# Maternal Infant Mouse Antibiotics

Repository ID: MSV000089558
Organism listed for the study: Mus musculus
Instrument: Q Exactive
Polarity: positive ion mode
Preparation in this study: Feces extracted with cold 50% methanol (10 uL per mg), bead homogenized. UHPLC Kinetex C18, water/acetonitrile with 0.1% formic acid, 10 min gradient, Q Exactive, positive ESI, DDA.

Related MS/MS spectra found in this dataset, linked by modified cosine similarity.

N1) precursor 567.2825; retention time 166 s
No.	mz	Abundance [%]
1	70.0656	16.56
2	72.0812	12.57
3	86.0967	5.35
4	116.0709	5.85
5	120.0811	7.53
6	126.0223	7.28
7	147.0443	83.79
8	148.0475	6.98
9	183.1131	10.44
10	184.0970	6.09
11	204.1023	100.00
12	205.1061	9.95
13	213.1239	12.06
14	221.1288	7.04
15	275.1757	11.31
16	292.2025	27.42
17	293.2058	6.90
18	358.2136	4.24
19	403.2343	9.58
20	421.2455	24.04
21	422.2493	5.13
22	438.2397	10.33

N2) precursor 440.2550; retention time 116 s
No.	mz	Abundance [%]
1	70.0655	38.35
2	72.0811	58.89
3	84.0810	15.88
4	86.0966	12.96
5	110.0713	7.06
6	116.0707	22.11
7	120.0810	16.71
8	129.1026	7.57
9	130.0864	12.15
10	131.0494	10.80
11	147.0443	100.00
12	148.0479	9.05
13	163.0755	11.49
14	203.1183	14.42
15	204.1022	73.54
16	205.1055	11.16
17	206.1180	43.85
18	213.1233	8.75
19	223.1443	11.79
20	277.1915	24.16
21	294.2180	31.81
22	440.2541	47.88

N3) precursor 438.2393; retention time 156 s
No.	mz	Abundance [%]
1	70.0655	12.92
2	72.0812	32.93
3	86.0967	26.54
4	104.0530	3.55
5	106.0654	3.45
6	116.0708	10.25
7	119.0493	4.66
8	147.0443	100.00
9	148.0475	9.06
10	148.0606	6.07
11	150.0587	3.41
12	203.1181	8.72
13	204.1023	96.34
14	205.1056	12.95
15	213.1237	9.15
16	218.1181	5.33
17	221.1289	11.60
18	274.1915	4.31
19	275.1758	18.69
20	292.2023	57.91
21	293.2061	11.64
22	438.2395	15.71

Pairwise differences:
N1 vs N3: delta m/z 129.0432, +C5H7NO3
N2 vs N3: delta m/z 2.0157, +H2

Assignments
N3: Neutral losses: C9H6O2 (a coumaroyl unit) to 292.2023. Marker ions: 147.0443 coumaroyl acylium. Level 3: C25H31N3O4 | [M+H]+ | Dicoumaroyl Spermidine or isomer | O=C(C=Cc1ccc(O)cc1)NCCCCNCCCNC(=O)C=Cc1ccc(O)cc1. Belongs to Benzene and substituted derivatives.
N1: N3 +C5H7NO3, so C30H38N4O7 as [M+H]+; structure inferred from the neighbour only. Most simply a glutamyl residue added, position undetermined.
N2: N3 +H2, so C25H33N3O4 as [M+H]+; structure inferred from the neighbour only. Suggests two more hydrogens (a reduced form).
